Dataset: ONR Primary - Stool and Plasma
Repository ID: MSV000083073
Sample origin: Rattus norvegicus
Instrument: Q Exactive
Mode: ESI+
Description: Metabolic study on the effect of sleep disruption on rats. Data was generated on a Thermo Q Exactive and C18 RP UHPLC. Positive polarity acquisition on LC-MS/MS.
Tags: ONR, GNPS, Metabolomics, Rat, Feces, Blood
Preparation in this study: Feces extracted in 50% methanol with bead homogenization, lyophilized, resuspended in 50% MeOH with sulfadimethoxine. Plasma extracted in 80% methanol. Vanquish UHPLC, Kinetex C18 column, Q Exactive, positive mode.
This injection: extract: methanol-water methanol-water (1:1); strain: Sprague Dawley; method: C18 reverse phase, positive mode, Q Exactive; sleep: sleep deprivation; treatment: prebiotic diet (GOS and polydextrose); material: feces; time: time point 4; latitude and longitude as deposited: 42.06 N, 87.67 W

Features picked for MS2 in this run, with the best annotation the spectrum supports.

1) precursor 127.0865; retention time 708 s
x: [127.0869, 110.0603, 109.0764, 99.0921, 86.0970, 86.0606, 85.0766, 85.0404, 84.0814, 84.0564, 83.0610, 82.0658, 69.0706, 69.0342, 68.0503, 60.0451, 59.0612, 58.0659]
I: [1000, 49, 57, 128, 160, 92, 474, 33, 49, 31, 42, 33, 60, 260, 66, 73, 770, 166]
label: ["C6H11N2O+ (precursor)", "C6H8NO+ (NH3 lost)", "C6H9N2+ (H2O lost)", "C5H11N2+ (CO lost)", null, "C4H8NO+ (C2H3N lost)", "C4H9N2+ (C2H2O lost)", "C3H5N2O+ (C3H6 lost)", "C5H10N+ (HNCO lost)", null, "C4H7N2+ (C2H4O lost)", "C5H8N+ (CH3NO lost)", "C5H9+ (CH2N2O lost)", "C4H5O+ (C2H6N2 lost)", "C4H6N+ (C2H5NO lost)", "C2H6NO+ (C4H5N lost)", "C2H7N2+ (C4H4O lost)", "C3H8N+ (C3H3NO lost)"]
What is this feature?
C6H11N2O+; most likely C6H10N2O as [M+H]+. No structure assigned.
Chance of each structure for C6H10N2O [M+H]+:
2,4-dimethyl-4,5-dihydro-1H-pyrimidin-6-one, CC1=NC(C)CC(=O)N1: 0.27
2-methyl-1,4,5,6-tetrahydro-1,3-diazepin-7-one, CC1=NCCCC(=O)N1: 0.06
other: 0.67

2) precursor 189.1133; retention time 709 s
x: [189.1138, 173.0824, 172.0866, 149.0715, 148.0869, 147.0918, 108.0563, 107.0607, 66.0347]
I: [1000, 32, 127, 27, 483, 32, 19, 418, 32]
label: ["C10H13N4+ (precursor)", "C9H9N4+ (CH4 lost)", "C10H10N3+ (NH3 lost)", null, "C8H10N3+ (C2H3N lost)", "C9H11N2+ (CH2N2 lost)", "C5H6N3+ (C5H7N lost)", "C6H7N2+ (C4H6N2 lost)", "C4H4N+"]
Identity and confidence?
Ion formula C10H13N4+; adduct and structure open.

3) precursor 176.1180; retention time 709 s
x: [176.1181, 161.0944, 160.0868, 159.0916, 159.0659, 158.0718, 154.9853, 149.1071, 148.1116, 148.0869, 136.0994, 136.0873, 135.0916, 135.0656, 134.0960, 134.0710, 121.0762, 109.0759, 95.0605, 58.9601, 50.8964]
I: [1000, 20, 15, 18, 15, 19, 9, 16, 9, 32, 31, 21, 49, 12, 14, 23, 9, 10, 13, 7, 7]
label: ["C10H14N3+ (precursor)", "C9H11N3+•", "C9H10N3+ (CH4 lost)", "C10H11N2+ (NH3 lost)", null, null, null, "C9H13N2+ (HCN lost)", null, "C8H10N3+ (C2H4 lost)", "C8H12N2+•", "C7H10N3+ (C3H4 lost)", "C8H11N2+ (C2H3N lost)", null, "C9H12N+ (CH2N2 lost)", "C7H8N3+ (C3H6 lost)", "C7H9N2+ (C3H5N lost)", "C6H9N2+ (C4H5N lost)", "C5H7N2+ (C5H7N lost)", null, null]
What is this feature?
Ion formula C10H14N3+; adduct and structure open.

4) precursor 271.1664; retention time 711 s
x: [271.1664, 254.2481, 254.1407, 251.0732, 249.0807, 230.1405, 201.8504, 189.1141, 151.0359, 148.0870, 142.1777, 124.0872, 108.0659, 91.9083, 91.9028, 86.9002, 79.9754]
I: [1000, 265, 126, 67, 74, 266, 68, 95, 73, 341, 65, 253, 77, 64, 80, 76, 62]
label: ["C14H19N6+ (precursor)", null, "C14H16N5+ (NH3 lost)", null, null, "C12H16N5+ (C2H3N lost)", null, "C10H13N4+ (C4H6N2 lost)", null, "C8H10N3+", null, "C6H10N3+", null, null, null, null, null]
What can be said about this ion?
Ion formula C14H19N6+; adduct and structure open. This ion alone may not settle the call.
